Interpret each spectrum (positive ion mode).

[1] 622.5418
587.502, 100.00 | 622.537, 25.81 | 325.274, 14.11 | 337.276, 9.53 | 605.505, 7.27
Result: Best ion formula, uncertain: C38H72NO5+. RT = 453 s.
Annotated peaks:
325.274: C20H37O3+
337.276: C21H37O3+
587.502: C38H67O4+
622.537: precursor

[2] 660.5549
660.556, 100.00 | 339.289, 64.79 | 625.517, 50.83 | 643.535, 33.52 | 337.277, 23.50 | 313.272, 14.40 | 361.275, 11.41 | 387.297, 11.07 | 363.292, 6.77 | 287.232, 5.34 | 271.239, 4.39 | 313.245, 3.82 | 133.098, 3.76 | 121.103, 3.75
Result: Ion formula C41H74NO5+; adduct and structure open. Confidence 1.00. RT = 458 s.
Annotated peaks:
339.289: C21H39O3+
361.275: C23H37O3+
625.517: C41H69O4+
643.535: C41H71O5+
660.556: precursor

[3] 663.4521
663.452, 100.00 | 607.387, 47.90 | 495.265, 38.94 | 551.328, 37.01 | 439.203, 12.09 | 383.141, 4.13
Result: Neutral formula C42H63O4P ([M+H]+); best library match Tris(2,4-di-tert-butylphenyl)phosphate, SMILES CC(C)(C)c1ccc(OP(=O)(Oc2ccc(C(C)(C)C)cc2C(C)(C)C)Oc2ccc(C(C)(C)C)cc2C(C)(C)C)c(C(C)(C)C)c1. A positional isomer or stereoisomer could give the same spectrum. RT = 463 s.
Annotated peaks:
383.141: C22H24O4P+
439.203: C26H32O4P+
495.265: C30H40O4P+
551.328: C34H48O4P+
663.452: precursor

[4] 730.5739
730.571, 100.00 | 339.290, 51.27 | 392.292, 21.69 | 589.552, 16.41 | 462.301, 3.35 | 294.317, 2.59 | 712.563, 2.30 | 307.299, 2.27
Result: Likely formula C41H80NO7P ([M+H]+, ion C41H81NO7P+). Class: Glycerophospholipids. Confidence 1.00. RT = 463 s.
Annotated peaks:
294.317: C20H40N+
307.299: C21H39O+
339.290: C21H39O3+
392.292: C20H43NO4P+
462.301: C23H45NO6P+
712.563: C41H79NO6P+
730.571: precursor

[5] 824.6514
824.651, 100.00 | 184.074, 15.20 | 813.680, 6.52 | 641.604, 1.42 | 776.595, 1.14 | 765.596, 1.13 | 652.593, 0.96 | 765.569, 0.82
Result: Level 3: PC O-40:4 | C48H90NO7P | [M+H]+. Only the total of carbons and double bonds is known. RT = 468 s.
Annotated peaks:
184.074: C5H15NO4P+
776.595: C46H83NO6P+
824.651: precursor

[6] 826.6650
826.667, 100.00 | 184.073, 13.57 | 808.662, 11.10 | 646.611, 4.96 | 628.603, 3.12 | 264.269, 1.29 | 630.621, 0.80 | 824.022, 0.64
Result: ether phosphatidylcholine; PC O-40:3; C48H92NO7P; [M+H]+. Only the total of carbons and double bonds is known. RT = 468 s.
Annotated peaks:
184.073: C5H15NO4P+
264.269: C18H34N+
628.603: C42H78NO2+
630.621: C42H80NO2+
808.662: C48H91NO6P+
826.667: precursor

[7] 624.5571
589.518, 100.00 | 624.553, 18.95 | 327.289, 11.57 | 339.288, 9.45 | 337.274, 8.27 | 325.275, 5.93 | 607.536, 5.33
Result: Likely formula C38H70O5 ([M+NH4]+, ion C38H74NO5+). Confidence 0.98. RT = 478 s.
Annotated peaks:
325.275: C20H37O3+
327.289: C20H39O3+
337.274: C21H37O3+
339.288: C21H39O3+
589.518: C38H69O4+
624.553: precursor

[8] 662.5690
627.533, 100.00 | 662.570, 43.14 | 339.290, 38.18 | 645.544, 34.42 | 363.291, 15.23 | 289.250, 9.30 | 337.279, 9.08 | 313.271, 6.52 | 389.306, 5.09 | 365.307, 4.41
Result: DG 18:1_20:3, C41H72O5, [M+NH4]+; diacylglycerol by its class-specific fragments. Double-bond positions are not determined. RT = 478 s.
Annotated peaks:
339.290: C21H39O3+
363.291: C23H39O3+
365.307: C23H41O3+
389.306: C25H41O3+
627.533: C41H71O4+
645.544: C41H73O5+
662.570: precursor

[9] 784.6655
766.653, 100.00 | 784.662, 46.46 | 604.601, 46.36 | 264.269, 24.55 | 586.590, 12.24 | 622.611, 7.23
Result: Likely formula C46H89NO8 ([M+H]+, ion C46H90NO8+). Confidence 1.00. RT = 478 s.
Annotated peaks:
264.269: C18H34N+
586.590: C40H76NO+
604.601: C40H78NO2+
622.611: C40H80NO3+
766.653: C46H88NO7+
784.662: precursor

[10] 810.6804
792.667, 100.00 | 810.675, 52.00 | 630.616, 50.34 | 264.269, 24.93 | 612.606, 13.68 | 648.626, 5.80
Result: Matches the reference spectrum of HexCer 18:1;O2/24:1: C48H91NO8, ion [M+H]+. RT = 479 s.
Annotated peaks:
264.269: C18H34N+
630.616: C42H80NO2+
810.675: precursor

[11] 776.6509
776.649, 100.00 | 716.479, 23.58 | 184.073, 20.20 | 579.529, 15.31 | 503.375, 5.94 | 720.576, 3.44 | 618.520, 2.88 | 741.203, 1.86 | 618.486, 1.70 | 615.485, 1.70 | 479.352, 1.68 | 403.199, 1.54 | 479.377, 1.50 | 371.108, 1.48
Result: [M+H]+ of PC O-36:0, C44H90NO7P (rule-based lipid annotation). Sum composition; the individual chains are not resolved. RT = 484 s.
Annotated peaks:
184.073: C5H15NO4P+
479.352: C25H52O6P+
618.486: C34H69NO6P+
618.520: C35H73NO5P+
776.649: precursor

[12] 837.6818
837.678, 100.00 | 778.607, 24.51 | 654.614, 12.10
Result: [M+Na]+ of SM 42:1;O2, C47H95N2O6P. Confidence 0.94. RT = 494 s.
Annotated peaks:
778.607: C44H86NNaO6P+
837.678: precursor

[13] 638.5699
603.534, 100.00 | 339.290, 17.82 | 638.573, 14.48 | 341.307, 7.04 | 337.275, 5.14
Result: Likely formula C39H72O5 ([M+NH4]+, ion C39H76NO5+). Confidence 0.97. RT = 496 s.
Annotated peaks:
337.275: C21H37O3+
339.290: C21H39O3+
341.307: C21H41O3+
603.534: C39H71O4+
638.573: precursor

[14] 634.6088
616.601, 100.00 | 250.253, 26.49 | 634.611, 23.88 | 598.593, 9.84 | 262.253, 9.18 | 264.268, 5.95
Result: Likely formula C41H79NO3 ([M+H]+, ion C41H80NO3+). Confidence 0.98. RT = 501 s.
Annotated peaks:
250.253: C17H32N+
262.253: C18H32N+
264.268: C18H34N+
598.593: C41H76NO+
616.601: C41H78NO2+
634.611: precursor

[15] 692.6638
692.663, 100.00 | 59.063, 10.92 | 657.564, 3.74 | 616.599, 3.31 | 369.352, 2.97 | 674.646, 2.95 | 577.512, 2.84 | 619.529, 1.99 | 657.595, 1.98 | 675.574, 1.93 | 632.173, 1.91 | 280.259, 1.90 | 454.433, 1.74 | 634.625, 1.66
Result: No annotation. RT = 508 s

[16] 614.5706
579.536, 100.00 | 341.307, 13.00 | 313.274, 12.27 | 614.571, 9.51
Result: Best ion formula, uncertain: C37H76NO5+. RT = 509 s.
Annotated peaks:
313.274: C19H37O3+
341.307: C21H41O3+
579.536: C37H71O4+
614.571: precursor

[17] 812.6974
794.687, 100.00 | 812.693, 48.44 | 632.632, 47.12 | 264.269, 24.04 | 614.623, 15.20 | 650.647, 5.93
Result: Likely formula C48H93NO8 ([M+H]+, ion C48H94NO8+). Confidence 1.00. RT = 509 s.
Annotated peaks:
264.269: C18H34N+
614.623: C42H80NO+
632.632: C42H82NO2+
650.647: C42H84NO3+
794.687: C48H92NO7+
812.693: precursor

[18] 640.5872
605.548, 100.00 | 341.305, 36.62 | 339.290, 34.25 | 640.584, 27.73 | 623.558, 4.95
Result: Fragments are those of a diacylglycerol. Mass fits DG 18:0_18:1, C39H74O5, as [M+NH4]+. Double-bond positions are not determined. RT = 511 s.
Annotated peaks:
339.290: C21H39O3+
341.305: C21H41O3+
605.548: C39H73O4+
640.584: precursor

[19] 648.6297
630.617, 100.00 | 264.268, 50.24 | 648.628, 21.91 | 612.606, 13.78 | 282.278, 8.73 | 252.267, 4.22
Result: Lipid: Cer 18:1;O2/24:1 (C42H81NO3, [M+H]+). RT = 512 s.
Annotated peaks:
264.268: C18H34N+
282.278: C18H36NO+
612.606: C42H78NO+
630.617: C42H80NO2+
648.628: precursor

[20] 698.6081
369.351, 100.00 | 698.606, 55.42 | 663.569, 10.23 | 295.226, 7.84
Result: Likely formula C45H76O4 ([M+NH4]+, ion C45H80NO4+). Confidence 0.99. RT = 517 s.
Annotated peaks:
295.226: C18H31O3+
369.351: C27H45+
663.569: C45H75O3+
698.606: precursor

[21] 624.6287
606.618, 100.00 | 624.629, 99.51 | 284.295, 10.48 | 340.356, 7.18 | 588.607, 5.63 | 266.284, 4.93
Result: Likely formula C40H81NO3 ([M+H]+, ion C40H82NO3+). Confidence 0.99. RT = 521 s.
Annotated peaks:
266.284: C18H36N+
284.295: C18H38NO+
340.356: C22H46NO+
588.607: C40H78NO+
606.618: C40H80NO2+
624.629: precursor

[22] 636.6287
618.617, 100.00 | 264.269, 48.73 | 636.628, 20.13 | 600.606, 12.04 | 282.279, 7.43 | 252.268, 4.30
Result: Cer 18:1;O2/23:0, C41H81NO3, [M+H]+; ceramide by its class-specific fragments. Double-bond positions are not determined. RT = 523 s.
Annotated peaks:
252.268: C17H34N+
264.269: C18H34N+
282.279: C18H36NO+
600.606: C41H78NO+
618.617: C41H80NO2+
636.628: precursor

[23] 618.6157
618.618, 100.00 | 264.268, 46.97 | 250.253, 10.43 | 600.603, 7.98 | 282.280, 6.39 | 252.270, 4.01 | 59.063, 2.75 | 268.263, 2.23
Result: Ion formula C41H80NO2+; adduct and structure open. Confidence 1.00. RT = 526 s.
Annotated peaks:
250.253: C17H32N+
252.270: C17H34N+
264.268: C18H34N+
268.263: C17H34NO+
282.280: C18H36NO+
618.618: precursor

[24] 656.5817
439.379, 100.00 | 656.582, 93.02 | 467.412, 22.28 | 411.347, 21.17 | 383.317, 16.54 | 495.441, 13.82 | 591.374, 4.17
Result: triacylglycerol; TG 36:0; C39H74O6; [M+NH4]+. RT = 526 s.
Annotated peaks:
383.317: C23H43O4+
411.347: C25H47O4+
439.379: C27H51O4+
467.412: C29H55O4+
495.441: C31H59O4+
656.582: precursor

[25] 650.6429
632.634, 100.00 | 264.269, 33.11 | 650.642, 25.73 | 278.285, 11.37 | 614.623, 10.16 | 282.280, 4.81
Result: Lipid: Cer 42:1;O2 (C42H83NO3, [M+H]+). Only the total of carbons and double bonds is known. RT = 534 s.
Annotated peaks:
264.269: C18H34N+
278.285: C19H36N+
282.280: C18H36NO+
614.623: C42H80NO+
632.634: C42H82NO2+
650.642: precursor

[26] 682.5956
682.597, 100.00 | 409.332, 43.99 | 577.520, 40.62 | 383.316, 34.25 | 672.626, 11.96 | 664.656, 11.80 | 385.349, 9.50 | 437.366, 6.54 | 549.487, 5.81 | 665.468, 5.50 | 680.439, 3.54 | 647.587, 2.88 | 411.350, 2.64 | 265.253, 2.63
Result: [M+NH4]+ of TG 38:1, C41H76O6 (rule-based lipid annotation). Sum composition; the individual chains are not resolved. RT = 537 s.
Annotated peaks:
265.253: C18H33O+
383.316: C23H43O4+
409.332: C25H45O4+
411.350: C25H47O4+
437.366: C27H49O4+
549.487: C35H65O4+
577.520: C37H69O4+
682.597: precursor

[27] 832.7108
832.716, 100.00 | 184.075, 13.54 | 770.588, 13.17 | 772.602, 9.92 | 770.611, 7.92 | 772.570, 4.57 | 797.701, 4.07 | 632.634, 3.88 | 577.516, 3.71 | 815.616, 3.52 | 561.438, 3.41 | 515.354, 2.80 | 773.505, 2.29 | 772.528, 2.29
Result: ether phosphatidylcholine; PC O-40:0; C48H98NO7P; [M+H]+. RT = 537 s.
Annotated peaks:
184.075: C12H10NO+
632.634: C42H82NO2+
832.716: precursor

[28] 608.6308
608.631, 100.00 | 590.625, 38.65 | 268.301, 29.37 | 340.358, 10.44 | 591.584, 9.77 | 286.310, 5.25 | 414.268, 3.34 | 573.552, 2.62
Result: Likely formula C40H81NO2 ([M+H]+, ion C40H82NO2+). Class: Fatty Acyls. Confidence 0.98. RT = 542 s.
Chance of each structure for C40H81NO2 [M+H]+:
N-[(2S,3R)-3-hydroxyoctadecan-2-yl]docosanamide, CCCCCCCCCCCCCCCCCCCCCC(=O)NC(C)C(O)CCCCCCCCCCCCCCC, p=0.30
CCCCCCCCCCCCCCCCCCCCCC(=O)NC(CO)CCCCCCCCCCCCCCCC (in silico), p=0.05
not listed, p=0.65
Annotated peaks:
268.301: C18H38N+
286.310: C18H40NO+
340.358: C22H46NO+
590.625: C40H80NO+
608.631: precursor

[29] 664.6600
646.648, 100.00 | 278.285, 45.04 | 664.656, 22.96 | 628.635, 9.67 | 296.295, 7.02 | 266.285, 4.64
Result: Likely formula C43H85NO3 ([M+H]+, ion C43H86NO3+). Confidence 0.99. RT = 544 s.
Annotated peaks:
266.285: C18H36N+
278.285: C19H36N+
296.295: C19H38NO+
646.648: C43H84NO2+
664.656: precursor

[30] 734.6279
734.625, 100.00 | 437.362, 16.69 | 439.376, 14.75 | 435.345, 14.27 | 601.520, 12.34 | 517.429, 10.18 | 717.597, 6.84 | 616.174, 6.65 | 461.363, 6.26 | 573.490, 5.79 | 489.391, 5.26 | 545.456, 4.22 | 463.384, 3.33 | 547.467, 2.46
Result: [M+NH4]+ of TG 42:3, C45H80O6 (rule-based lipid annotation). Sum composition; the individual chains are not resolved. RT = 544 s.
Annotated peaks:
435.345: C27H47O4+
437.362: C27H49O4+
461.363: C29H49O4+
517.429: C33H57O4+
545.456: C35H61O4+
573.490: C37H65O4+
601.520: C39H69O4+
734.625: precursor

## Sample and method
This injection: run type: pooled QC; method: positive ion mode
Data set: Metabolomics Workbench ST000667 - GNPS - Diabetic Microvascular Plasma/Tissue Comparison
